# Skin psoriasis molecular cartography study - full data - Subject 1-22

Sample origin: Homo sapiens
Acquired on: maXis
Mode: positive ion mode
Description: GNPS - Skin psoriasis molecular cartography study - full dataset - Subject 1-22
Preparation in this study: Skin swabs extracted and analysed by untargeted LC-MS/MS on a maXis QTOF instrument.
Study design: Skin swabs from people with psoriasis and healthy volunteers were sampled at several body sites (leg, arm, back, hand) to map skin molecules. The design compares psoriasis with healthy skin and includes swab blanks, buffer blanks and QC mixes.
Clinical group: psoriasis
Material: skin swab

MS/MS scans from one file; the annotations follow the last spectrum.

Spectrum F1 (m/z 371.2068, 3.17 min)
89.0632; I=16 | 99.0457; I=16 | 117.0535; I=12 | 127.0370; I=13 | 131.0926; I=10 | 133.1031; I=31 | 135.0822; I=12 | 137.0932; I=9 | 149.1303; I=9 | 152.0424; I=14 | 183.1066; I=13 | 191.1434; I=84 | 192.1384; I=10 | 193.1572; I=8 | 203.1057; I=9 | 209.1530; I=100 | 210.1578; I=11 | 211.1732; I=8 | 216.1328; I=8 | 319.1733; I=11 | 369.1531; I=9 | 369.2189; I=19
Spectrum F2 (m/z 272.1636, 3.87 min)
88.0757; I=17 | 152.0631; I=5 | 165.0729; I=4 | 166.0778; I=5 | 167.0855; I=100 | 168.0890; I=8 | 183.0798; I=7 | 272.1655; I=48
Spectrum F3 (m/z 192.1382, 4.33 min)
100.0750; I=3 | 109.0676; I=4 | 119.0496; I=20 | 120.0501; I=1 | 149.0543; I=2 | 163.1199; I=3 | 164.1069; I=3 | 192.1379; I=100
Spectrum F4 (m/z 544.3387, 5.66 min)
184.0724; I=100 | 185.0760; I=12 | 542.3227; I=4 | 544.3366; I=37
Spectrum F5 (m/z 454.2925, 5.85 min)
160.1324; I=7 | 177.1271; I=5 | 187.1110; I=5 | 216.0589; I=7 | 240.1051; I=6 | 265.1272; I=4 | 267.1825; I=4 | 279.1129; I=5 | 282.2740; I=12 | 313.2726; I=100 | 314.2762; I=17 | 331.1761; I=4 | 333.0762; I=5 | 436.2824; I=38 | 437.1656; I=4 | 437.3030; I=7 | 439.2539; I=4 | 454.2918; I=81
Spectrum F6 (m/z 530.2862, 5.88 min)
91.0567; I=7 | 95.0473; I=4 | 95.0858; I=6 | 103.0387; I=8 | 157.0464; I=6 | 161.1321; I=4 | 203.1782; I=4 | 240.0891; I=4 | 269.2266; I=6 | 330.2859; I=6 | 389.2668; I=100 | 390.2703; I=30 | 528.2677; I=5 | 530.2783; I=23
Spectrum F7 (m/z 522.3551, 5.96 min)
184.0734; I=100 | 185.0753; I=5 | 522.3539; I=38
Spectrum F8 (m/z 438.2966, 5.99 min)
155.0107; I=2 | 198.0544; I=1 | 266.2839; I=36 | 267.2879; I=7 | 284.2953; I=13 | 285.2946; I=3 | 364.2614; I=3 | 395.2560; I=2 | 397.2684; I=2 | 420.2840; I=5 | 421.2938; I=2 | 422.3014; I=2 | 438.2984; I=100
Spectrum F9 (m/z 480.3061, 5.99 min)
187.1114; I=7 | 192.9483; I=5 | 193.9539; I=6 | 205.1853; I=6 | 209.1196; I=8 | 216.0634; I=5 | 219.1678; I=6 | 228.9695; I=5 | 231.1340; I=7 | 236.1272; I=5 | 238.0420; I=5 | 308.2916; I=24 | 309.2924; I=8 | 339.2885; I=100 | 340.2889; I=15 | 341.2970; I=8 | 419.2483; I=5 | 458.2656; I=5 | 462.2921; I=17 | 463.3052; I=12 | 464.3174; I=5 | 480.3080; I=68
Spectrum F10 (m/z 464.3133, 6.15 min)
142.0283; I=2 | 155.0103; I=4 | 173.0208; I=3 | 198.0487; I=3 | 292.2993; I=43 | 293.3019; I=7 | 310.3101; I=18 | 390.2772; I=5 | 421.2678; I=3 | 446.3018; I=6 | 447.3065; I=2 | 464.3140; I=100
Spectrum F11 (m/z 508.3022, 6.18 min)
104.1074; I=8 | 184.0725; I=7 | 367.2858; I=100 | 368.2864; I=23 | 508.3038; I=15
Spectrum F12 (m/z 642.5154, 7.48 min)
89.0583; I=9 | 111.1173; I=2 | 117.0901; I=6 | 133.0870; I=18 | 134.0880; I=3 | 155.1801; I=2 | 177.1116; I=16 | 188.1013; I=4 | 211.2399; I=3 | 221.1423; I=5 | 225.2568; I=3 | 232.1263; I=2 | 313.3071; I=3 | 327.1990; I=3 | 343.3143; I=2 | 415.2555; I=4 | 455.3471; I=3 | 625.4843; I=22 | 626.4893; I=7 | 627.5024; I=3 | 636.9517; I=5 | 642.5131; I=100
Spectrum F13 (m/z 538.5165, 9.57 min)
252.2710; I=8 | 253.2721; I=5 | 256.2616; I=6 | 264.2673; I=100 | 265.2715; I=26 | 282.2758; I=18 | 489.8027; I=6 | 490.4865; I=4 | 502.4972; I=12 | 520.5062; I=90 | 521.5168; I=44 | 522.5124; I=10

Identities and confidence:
F1 (371.2068): Ion formula C19H31O7+; adduct and structure open. Confidence 0.92.
Peaks: 117.0535 = C5H9O3+ | 191.1434 = C13H19O+ | 193.1572 = C13H21O+ | 203.1057 = C13H15O2+ | 209.1530 = C13H21O2+ | 319.1733 = C15H27O7+ (C4H4 lost)
F2 (272.1636): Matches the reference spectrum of Diphenhydramine-N-oxide. Formula C17H21NO2, ion [M+H]+, structure c1ccc(C(OCC[N+](C)(C)[O-])c2ccccc2)cc1.
Peaks: 88.0757 = C4H10NO+ (piece *CC[N+](C)(C)[O-]) | 167.0855 = C13H11+ (piece *C(c1ccccc1)c1ccccc1) | 272.1655 = precursor
F3 (192.1382): [M+H]+ of C12H17NO: DEET, CCN(CC)C(=O)c1cccc(C)c1. Likely class: Benzene and substituted derivatives.
Ranked candidates for C12H17NO [M+H]+: DEET, CCN(CC)C(=O)c1cccc(C)c1, p=0.90 | other, p=0.10
Peaks: 100.0750 = C5H10NO+ (piece *C(=O)N(CC)CC) | 119.0496 = C8H7O+ (piece *C(=O)c1cccc(C)c1) | 164.1069 = C10H14NO+ (C2H4 lost) | 192.1379 = precursor
F4 (544.3387): lysophosphatidylcholine; LPC 20:4; C28H50NO7P; [M+H]+. The chain is known only by its carbons and double bonds.
Peaks: 184.0724 = C5H15NO4P+ | 544.3366 = precursor
F5 (454.2925): lysophosphatidylethanolamine; LPE 16:0; C21H44NO7P; [M+H]+. Branching and the place of the chain on the backbone are not determined.
Peaks: 160.1324 = C8H18NO2+ | 177.1271 = C12H17O+ | 187.1110 = C13H15O+ | 313.2726 = C19H37O3+ | 436.2824 = C21H43NO6P+ (H2O lost) | 454.2918 = precursor
F6 (530.2862): Ion formula C26H45NO8P+; adduct and structure open. Likely class: Glycerophospholipids.
Peaks: 95.0858 = C7H11+ | 103.0387 = C4H7O3+ | 161.1321 = C12H17+ | 203.1782 = C15H23+ | 269.2266 = C20H29+ | 389.2668 = C24H37O4+
F7 (522.3551): Ion formula C26H53NO7P+; adduct and structure open. Likely class: Glycerophospholipids. Confidence 1.00.
Peaks: 184.0734 = C5H15NO4P+ | 522.3539 = precursor
F8 (438.2966): C21H44NO6P, [M+H]+: LPE O-16:1 or an isomer (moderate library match). Double-bond position and branching are not determined. (ether lysophosphatidylethanolamine).
Peaks: 155.0107 = C3H8O5P+ | 266.2839 = C18H36N+ | 284.2953 = C18H38NO+ | 364.2614 = C18H39NO4P+ (C3H6O2 lost) | 420.2840 = C21H43NO5P+ (H2O lost) | 438.2984 = precursor
F9 (480.3061): LPE 18:1, C23H46NO7P, [M+H]+; lysophosphatidylethanolamine by its class-specific fragments. Double-bond position and branching are not determined.
Peaks: 187.1114 = C13H15O+ | 216.0634 = C5H15NO6P+ | 236.1272 = C13H18NO3+ | 339.2885 = C21H39O3+ | 480.3080 = precursor
F10 (464.3133): Likely formula C23H46NO6P ([M+H]+, ion C23H47NO6P+). Likely class: Glycerophospholipids. Confidence 0.96.
Ranked candidates for C23H46NO6P [M+H]+: CCCCCC=CCC=CCCCCCCCCNCCOP(=O)(O)OCC(O)CO (in silico), p=0.14 | other, p=0.86
Peaks: 155.0103 = C3H8O5P+ | 173.0208 = C3H10O6P+ | 292.2993 = C20H38N+ | 310.3101 = C20H40NO+ | 390.2772 = C20H41NO4P+ (C3H6O2 lost) | 421.2678 = C21H42O6P+ (C2H5N lost) | 446.3018 = C23H45NO5P+ (H2O lost) | 464.3140 = precursor
F11 (508.3022): Ion formula C24H47NO8P+; adduct and structure open. Likely class: Glycerophospholipids. Confidence 1.00.
Peaks: 104.1074 = C5H14NO+ | 184.0725 = C5H15NO4P+ | 367.2858 = C22H39O4+ | 508.3038 = precursor
F12 (642.5154): Ion formula C33H72NO10+; adduct and structure open. Likely class: Organooxygen compounds.
Peaks: 111.1173 = C8H15+ | 117.0901 = C6H13O2+ | 133.0870 = C6H13O3+ | 155.1801 = C11H23+ | 177.1116 = C8H17O4+ | 221.1423 = C13H19NO2+• | 225.2568 = C16H33+ | 327.1990 = C14H31O8+ | 415.2555 = C18H39O10+ | 625.4843 = C33H69O10+ (NH3 lost) | 642.5131 = precursor
F13 (538.5165): [M+H]+ of Cer 18:1;O2/16:0, C34H67NO3 (rule-based lipid annotation). Double-bond positions are not determined.
Peaks: 256.2616 = C16H34NO+ | 264.2673 = C18H34N+ | 502.4972 = C34H64NO+ (2 H2O lost) | 520.5062 = C34H66NO2+ (H2O lost)
